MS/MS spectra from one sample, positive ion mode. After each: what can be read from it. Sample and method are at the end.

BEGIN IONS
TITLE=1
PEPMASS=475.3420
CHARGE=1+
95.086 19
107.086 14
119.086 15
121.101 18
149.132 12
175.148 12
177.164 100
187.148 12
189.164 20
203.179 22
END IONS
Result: C29H47O5+; most likely C29H46O5 as [M+H]+. No structure assigned. Elutes at 4.9 min.
Fragment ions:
m/z 95.086 C7H11+
m/z 107.086 C8H11+
m/z 119.086 C9H11+
m/z 149.132 C11H17+
m/z 175.148 C13H19+
m/z 177.164 C13H21+
m/z 187.148 C14H19+
m/z 189.164 C14H21+
m/z 203.179 C15H23+

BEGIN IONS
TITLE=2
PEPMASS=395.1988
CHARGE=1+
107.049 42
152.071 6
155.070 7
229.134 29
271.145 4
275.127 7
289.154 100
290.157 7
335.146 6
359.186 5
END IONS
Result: C23H27N2O4+; most likely C23H26N2O4 as [M+H]+. No structure assigned. Elutes at 4.7 min.
Fragment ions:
m/z 107.049 C7H7O+
m/z 152.071 C8H10NO2+
m/z 155.070 C8H11O3+
m/z 229.134 C14H17N2O+
m/z 271.145 C16H19N2O2+
m/z 275.127 C16H19O4+
m/z 289.154 C16H21N2O3+

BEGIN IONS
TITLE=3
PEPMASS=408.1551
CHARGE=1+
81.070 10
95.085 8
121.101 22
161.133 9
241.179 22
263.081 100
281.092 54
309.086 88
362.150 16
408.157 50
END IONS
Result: C22H22N3O5+; most likely C22H21N3O5 as [M+H]+. No structure assigned. Elutes at 4.9 min.
Fragment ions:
m/z 81.070 C6H9+
m/z 95.085 C7H11+
m/z 161.133 C12H17+
m/z 263.081 C16H11N2O2+
m/z 281.092 C16H13N2O3+
m/z 309.086 C17H13N2O4+
m/z 362.150 C21H20N3O3+
m/z 408.157 C22H22N3O5+ precursor

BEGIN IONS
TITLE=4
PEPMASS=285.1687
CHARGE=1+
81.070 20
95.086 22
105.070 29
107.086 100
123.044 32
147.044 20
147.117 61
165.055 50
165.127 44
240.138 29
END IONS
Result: C15H25O5+; most likely C15H24O5 as [M+H]+. No structure assigned. Elutes at 4.6 min.
Fragment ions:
m/z 81.070 C6H9+
m/z 95.086 C7H11+
m/z 105.070 C8H9+
m/z 107.086 C8H11+
m/z 123.044 C7H7O2+
m/z 147.044 C9H7O2+
m/z 147.117 C11H15+
m/z 165.127 C11H17O+

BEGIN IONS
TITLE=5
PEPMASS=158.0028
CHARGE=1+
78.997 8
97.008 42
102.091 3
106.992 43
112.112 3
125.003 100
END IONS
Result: Unknown. Elutes at 4.8 min.

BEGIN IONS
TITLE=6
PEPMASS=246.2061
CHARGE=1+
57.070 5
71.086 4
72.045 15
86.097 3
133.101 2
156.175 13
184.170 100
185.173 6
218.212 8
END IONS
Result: Ion formula C13H28NO3+; adduct and structure open. Elutes at 4.7 min.
Fragment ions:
m/z 57.070 C4H9+
m/z 72.045 C3H6NO+
m/z 156.175 C10H22N+
m/z 184.170 C11H22NO+
m/z 218.212 C12H28NO2+

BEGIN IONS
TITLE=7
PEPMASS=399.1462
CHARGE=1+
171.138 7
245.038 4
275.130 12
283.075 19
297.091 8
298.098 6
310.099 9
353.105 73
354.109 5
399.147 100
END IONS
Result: C22H24ClN2O3+; most likely C22H23ClN2O3 as [M+H]+. No structure assigned. Likely class: Benzazepines. Elutes at 4.9 min.
Fragment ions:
m/z 171.138 C10H19O2+
m/z 245.038 C14H10ClO2+
m/z 275.130 C16H20ClN2+
m/z 283.075 C17H14ClNO+•
m/z 297.091 C18H16ClNO+•
m/z 298.098 C18H17ClNO+
m/z 310.099 C19H17ClNO+
m/z 353.105 C20H18ClN2O2+
m/z 399.147 C22H24ClN2O3+ precursor
Structure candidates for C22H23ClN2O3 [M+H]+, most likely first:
CCOC(=O)N1CCC(=C2c3ccc(Cl)cc3CCc3cc(O)cnc32)CC1, p=0.10
something else, p=0.90

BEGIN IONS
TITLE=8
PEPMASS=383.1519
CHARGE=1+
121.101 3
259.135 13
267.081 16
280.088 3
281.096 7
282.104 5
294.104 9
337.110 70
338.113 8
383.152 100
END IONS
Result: C22H24ClN2O2+; most likely C22H23ClN2O2 as [M+H]+. No structure assigned. Likely class: Benzazepines. Elutes at 4.8 min.
Fragment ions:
m/z 259.135 C19H17N+•
m/z 267.081 C17H14ClN+•
m/z 282.104 C18H17ClN+
m/z 294.104 C19H17ClN+
m/z 337.110 C20H18ClN2O+
m/z 383.152 C22H24ClN2O2+ precursor

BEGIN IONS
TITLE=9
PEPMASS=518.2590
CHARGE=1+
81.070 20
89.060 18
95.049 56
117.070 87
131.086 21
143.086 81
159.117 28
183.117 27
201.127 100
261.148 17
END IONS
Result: C24H40NO11+; most likely C24H36O11 as [M+NH4]+. No structure assigned. Elutes at 4.7 min.
Fragment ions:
m/z 81.070 C6H9+
m/z 89.060 C4H9O2+
m/z 95.049 C6H7O+
m/z 117.070 C9H9+
m/z 131.086 C10H11+
m/z 143.086 C11H11+
m/z 159.117 C12H15+
m/z 183.117 C14H15+
m/z 201.127 C14H17O+
m/z 261.148 C16H21O3+

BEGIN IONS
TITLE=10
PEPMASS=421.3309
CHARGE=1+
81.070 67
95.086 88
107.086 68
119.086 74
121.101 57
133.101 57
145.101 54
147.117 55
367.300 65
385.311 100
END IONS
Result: Ion formula C26H45O4+; adduct and structure open. Likely class: Steroids and steroid derivatives. Elutes at 4.9 min.
Fragment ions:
m/z 81.070 C6H9+
m/z 95.086 C7H11+
m/z 107.086 C8H11+
m/z 119.086 C9H11+
m/z 133.101 C10H13+
m/z 145.101 C11H13+
m/z 147.117 C11H15+
m/z 367.300 C26H39O+
m/z 385.311 C26H41O2+
Structure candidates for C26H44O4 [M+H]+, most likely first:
Obeticholic acid, CCC1C(O)C2C3CCC(C(C)CCC(=O)O)C3(C)CCC2C2(C)CCC(O)CC12, p=0.46
Dihomohyodeoxycholic acid, CC(CCCCC(=O)O)C1CCC2C3CC(O)C4CC(O)CCC4(C)C3CCC12C, p=0.04
CCC1C(O)C2C3CCC(C(C)CCC(=O)O)C3C(C)CC2C2(C)CCC(O)CC12, p=0.04
something else, p=0.46

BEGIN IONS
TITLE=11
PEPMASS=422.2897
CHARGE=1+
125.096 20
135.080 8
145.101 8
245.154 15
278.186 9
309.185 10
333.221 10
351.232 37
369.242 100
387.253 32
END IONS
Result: C24H40NO5+; most likely C24H36O5 as [M+NH4]+. No structure assigned. Likely class: Steroids and steroid derivatives. Elutes at 4.8 min.
Fragment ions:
m/z 125.096 C8H13O+
m/z 135.080 C9H11O+
m/z 145.101 C11H13+
m/z 245.154 C16H21O2+
m/z 309.185 C21H25O2+
m/z 333.221 C24H29O+
m/z 351.232 C24H31O2+
m/z 369.242 C24H33O3+
m/z 387.253 C24H35O4+

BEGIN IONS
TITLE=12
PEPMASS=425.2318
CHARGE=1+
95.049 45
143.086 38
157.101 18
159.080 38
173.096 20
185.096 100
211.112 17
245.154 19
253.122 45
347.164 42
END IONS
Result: Ion formula C26H33O5+; adduct and structure open. Elutes at 4.8 min.
Fragment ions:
m/z 95.049 C6H7O+
m/z 143.086 C11H11+
m/z 157.101 C12H13+
m/z 159.080 C11H11O+
m/z 173.096 C12H13O+
m/z 185.096 C13H13O+
m/z 211.112 C15H15O+
m/z 245.154 C16H21O2+
m/z 253.122 C17H17O2+
m/z 347.164 C23H23O3+

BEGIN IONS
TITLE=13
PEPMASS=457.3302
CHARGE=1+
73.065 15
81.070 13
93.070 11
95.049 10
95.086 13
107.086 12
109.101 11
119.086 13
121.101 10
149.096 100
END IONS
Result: Ion formula C29H45O4+; adduct and structure open. Elutes at 4.8 min.
Fragment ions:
m/z 73.065 C4H9O+
m/z 81.070 C6H9+
m/z 93.070 C7H9+
m/z 95.049 C6H7O+
m/z 95.086 C7H11+
m/z 107.086 C8H11+
m/z 109.101 C8H13+
m/z 119.086 C9H11+
m/z 149.096 C10H13O+

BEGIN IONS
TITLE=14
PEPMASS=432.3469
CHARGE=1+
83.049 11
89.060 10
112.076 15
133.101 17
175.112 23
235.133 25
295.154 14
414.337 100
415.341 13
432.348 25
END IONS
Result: C27H46NO3+; most likely C27H45NO3 as [M+H]+. No structure assigned. Elutes at 4.6 min.
Fragment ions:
m/z 83.049 C5H7O+
m/z 112.076 C6H10NO+
m/z 133.101 C10H13+
m/z 175.112 C12H15O+
m/z 235.133 C14H19O3+
m/z 414.337 C27H44NO2+
m/z 432.348 C27H46NO3+ precursor

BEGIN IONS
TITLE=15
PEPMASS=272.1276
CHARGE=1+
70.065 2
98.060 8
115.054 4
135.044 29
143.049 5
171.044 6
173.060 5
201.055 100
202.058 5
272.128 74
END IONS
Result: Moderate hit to Piperyline, O=C(C=CC=Cc1ccc2c(c1)OCO2)N1CCCC1; C16H17NO3 as [M+H]+. The formula is firmer than the structure. Compound class: Organoheterocyclic compounds > Benzodioxoles. Elutes at 4.9 min.
Fragment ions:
m/z 98.060 C5H8NO+
m/z 115.054 C9H7+
m/z 135.044 C8H7O2+
m/z 143.049 C10H7O+
m/z 171.044 C11H7O2+
m/z 173.060 C11H9O2+
m/z 201.055 C12H9O3+
m/z 272.128 C16H18NO3+ precursor

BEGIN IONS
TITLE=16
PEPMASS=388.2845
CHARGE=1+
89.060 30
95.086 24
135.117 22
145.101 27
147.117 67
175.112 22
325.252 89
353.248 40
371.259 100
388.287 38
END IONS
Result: Ion formula C24H38NO3+; adduct and structure open. Likely class: Steroids and steroid derivatives. Elutes at 4.9 min.
Fragment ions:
m/z 95.086 C7H11+
m/z 135.117 C10H15+
m/z 145.101 C11H13+
m/z 147.117 C11H15+
m/z 175.112 C12H15O+
m/z 325.252 C23H33O+
m/z 353.248 C24H33O2+
m/z 371.259 C24H35O3+
m/z 388.287 C24H38NO3+ precursor

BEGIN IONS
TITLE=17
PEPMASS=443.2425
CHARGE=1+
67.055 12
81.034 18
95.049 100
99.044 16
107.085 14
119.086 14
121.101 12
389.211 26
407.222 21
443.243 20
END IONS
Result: Ion formula C26H35O6+; adduct and structure open. Elutes at 4.8 min.
Fragment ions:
m/z 67.055 C5H7+
m/z 81.034 C5H5O+
m/z 95.049 C6H7O+
m/z 99.044 C5H7O2+
m/z 107.085 C8H11+
m/z 119.086 C9H11+
m/z 389.211 C26H29O3+
m/z 407.222 C26H31O4+
m/z 443.243 C26H35O6+ precursor

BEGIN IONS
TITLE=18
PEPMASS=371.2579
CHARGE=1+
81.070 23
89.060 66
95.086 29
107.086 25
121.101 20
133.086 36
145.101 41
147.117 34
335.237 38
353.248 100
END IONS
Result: No confident match or formula. Elutes at 4.8 min.

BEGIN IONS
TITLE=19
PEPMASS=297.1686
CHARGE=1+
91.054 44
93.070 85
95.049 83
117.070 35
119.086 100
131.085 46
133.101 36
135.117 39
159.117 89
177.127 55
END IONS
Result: Level 4: C16H25O5+. Elutes at 4.7 min.
Fragment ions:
m/z 91.054 C7H7+
m/z 93.070 C7H9+
m/z 95.049 C6H7O+
m/z 117.070 C9H9+
m/z 119.086 C9H11+
m/z 131.085 C10H11+
m/z 133.101 C10H13+
m/z 135.117 C10H15+
m/z 159.117 C12H15+
m/z 177.127 C12H17O+

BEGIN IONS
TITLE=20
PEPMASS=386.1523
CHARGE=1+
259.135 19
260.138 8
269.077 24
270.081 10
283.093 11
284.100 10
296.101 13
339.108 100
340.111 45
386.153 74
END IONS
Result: Not annotated. Elutes at 4.8 min.

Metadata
Organism or sample type: Homo sapiens
Mass spectrometer: Q Exactive
Study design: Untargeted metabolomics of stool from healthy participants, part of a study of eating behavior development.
Clinical group: healthy
Extract: ethanol-water (9:1)
Method: C18 RP-UHPLC, Q Exactive, positive mode
Material: stool
Study: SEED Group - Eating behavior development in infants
Keywords: Metabolomics
Accession: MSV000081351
